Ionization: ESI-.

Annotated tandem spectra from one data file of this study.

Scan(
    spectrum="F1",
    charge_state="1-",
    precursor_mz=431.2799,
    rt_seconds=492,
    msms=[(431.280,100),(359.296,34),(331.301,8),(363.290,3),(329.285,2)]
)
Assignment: C26H39O5-; most likely C26H40O5 as [M-H]-. No structure assigned.

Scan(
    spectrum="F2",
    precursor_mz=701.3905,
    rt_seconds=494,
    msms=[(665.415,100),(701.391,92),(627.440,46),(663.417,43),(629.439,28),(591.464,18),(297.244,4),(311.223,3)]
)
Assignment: Unassigned.

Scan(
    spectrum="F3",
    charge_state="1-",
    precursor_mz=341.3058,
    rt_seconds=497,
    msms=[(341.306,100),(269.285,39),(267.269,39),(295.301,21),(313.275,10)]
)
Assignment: Fragments: 295.301 C20H39O-, 269.285 C18H37O-, 267.269 C18H35O-. Ion formula C21H41O3-; adduct and structure open.

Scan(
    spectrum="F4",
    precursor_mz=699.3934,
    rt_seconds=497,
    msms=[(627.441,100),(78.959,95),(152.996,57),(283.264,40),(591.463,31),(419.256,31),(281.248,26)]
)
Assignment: Unknown.

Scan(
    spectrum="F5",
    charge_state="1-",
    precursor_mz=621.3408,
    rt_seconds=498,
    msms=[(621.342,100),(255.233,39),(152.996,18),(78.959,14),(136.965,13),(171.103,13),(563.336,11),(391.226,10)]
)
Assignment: Assigned ions: 255.233 C16H31O2-, 152.996 C3H6O5P-, 136.965 C2H2O5P-, 78.959 O3P-. C30H54O11P-; most likely C30H55O11P as [M-H]-. No structure assigned. Class: Glycerophospholipids.
Chance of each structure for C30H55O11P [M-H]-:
  CCCCCCCCCCCCCCCC(=O)OCC(COP(=O)(O)OCC(=O)O)OC(=O)CCCCCCCC=O (in silico): 13%
  not listed: 87%

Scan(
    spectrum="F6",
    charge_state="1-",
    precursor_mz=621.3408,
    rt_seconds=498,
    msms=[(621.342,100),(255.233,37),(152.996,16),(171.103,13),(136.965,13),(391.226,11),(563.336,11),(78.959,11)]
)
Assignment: C30H54O11P-; most likely C30H55O11P as [M-H]-. No structure assigned.
Chance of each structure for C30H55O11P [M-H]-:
  CCCCCCCCCCCCCCCC(=O)OCC(COP(=O)(O)OCC(=O)O)OC(=O)CCCCCCCC=O (in silico): 13%
  not listed: 87%

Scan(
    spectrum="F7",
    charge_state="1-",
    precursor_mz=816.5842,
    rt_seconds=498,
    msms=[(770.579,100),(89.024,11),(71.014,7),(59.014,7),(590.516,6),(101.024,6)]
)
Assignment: Fragments: 770.579 C43H80NO10-, 89.024 C3H5O3-, 71.014 C3H3O2-, 59.014 C2H3O2-. Ion formula C44H82NO12-; adduct and structure open.

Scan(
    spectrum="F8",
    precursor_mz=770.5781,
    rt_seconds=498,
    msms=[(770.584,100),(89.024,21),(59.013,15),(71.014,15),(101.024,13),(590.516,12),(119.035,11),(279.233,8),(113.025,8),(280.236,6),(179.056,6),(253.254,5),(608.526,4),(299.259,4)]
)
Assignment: Unassigned.

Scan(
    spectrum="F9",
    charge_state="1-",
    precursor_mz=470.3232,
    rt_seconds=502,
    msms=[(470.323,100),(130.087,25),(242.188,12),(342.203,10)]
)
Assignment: C24H44N3O6-; most likely C24H45N3O6 as [M-H]-. No structure assigned.

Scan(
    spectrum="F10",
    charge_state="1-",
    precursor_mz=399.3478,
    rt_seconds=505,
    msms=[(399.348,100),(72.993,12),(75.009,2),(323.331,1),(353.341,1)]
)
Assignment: Ion formula C24H47O4-; adduct and structure open.

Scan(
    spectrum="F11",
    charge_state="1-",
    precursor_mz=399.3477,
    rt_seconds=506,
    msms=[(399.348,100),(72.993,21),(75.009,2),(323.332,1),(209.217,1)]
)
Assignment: Ion formula C24H47O4-; adduct and structure open.

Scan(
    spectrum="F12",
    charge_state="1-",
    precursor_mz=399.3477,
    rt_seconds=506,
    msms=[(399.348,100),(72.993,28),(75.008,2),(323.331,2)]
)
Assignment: Ion formula C24H47O4-; adduct and structure open.

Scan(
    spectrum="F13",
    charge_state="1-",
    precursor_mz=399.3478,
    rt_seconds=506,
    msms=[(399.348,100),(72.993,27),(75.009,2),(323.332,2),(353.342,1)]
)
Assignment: Fragments: 323.332 C22H43O-, 75.009 C2H3O3-, 72.993 C2HO3-. Ion formula C24H47O4-; adduct and structure open.

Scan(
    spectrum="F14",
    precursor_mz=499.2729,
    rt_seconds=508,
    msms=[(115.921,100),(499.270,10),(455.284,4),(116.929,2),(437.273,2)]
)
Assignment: Not annotated.

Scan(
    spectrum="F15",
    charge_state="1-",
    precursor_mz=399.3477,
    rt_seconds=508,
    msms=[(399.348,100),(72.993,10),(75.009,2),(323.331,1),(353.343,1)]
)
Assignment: Main product ions: 353.343 C23H45O2-, 323.331 C22H43O-, 75.009 C2H3O3-, 72.993 C2HO3-. Ion formula C24H47O4-; adduct and structure open.

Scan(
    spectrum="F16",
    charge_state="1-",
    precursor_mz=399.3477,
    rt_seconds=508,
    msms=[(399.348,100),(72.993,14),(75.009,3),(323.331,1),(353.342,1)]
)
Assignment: Ion formula C24H47O4-; adduct and structure open.

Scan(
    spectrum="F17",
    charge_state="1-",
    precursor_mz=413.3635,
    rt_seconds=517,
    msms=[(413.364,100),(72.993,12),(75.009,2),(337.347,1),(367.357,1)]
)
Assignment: Ion formula C25H49O4-; adduct and structure open.

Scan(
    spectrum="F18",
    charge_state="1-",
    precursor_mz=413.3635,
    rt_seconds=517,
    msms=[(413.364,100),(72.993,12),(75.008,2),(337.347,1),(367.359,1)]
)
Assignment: Ion formula C25H49O4-; adduct and structure open.

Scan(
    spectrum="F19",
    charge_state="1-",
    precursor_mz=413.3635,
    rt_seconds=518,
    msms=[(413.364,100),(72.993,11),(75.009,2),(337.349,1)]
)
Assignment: Fragment formulas: 75.009 C2H3O3-, 72.993 C2HO3-. Ion formula C25H49O4-; adduct and structure open.

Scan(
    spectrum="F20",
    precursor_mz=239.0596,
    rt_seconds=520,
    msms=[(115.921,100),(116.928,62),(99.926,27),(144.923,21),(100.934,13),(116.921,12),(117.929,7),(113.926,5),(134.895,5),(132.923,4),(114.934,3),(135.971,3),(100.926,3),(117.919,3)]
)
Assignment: Unknown.

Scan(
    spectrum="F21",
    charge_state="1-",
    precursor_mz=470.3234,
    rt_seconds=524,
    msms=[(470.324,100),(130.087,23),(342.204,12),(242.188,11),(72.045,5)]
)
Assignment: Main product ions: 342.204 C16H28N3O5-, 242.188 C12H24N3O2-, 130.087 C6H12NO2-, 72.045 C3H6NO-. C24H44N3O6-; most likely C24H45N3O6 as [M-H]-. No structure assigned.

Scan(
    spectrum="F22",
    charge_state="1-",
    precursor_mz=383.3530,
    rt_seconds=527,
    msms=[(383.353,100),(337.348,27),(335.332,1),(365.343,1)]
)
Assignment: Ion formula C24H47O3-; adduct and structure open. Class: Fatty Acyls.

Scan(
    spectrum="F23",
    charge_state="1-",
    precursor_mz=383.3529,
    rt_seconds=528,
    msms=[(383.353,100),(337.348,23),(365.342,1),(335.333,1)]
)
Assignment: Ion formula C24H47O3-; adduct and structure open. Class: Fatty Acyls.

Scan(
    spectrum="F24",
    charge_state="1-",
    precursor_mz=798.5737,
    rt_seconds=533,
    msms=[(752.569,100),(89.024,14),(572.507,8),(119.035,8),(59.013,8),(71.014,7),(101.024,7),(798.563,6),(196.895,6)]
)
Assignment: Ion formula C44H80NO11-; adduct and structure open.

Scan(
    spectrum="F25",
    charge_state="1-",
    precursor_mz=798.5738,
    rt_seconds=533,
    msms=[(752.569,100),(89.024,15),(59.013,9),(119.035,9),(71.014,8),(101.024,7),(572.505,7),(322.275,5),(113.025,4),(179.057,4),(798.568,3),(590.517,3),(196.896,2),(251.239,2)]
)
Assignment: Ion formula C44H80NO11-; adduct and structure open.

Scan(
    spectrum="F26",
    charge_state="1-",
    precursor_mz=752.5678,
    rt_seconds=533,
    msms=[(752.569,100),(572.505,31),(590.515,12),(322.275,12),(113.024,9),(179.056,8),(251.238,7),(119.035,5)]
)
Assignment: Ion formula C43H78NO9-; adduct and structure open.

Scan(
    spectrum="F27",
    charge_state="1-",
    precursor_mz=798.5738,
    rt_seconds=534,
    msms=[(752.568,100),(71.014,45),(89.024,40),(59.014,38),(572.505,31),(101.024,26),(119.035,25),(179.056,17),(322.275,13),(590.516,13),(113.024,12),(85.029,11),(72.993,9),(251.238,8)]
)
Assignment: Ion formula C44H80NO11-; adduct and structure open.

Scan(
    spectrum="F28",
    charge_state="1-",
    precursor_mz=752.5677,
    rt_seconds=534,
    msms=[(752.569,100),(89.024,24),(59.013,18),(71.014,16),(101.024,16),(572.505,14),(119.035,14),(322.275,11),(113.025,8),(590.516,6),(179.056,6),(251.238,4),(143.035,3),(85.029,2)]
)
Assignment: Ion formula C43H78NO9-; adduct and structure open.

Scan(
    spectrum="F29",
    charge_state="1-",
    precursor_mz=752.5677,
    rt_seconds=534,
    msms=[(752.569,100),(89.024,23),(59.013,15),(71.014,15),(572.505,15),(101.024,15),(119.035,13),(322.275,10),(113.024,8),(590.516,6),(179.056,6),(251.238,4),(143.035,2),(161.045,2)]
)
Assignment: Ion formula C43H78NO9-; adduct and structure open.

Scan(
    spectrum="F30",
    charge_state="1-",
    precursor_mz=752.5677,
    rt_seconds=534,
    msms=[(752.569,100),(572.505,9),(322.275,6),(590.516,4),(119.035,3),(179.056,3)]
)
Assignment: Fragments: 572.505 C37H66NO3-, 322.275 C20H36NO2-. Ion formula C43H78NO9-; adduct and structure open.
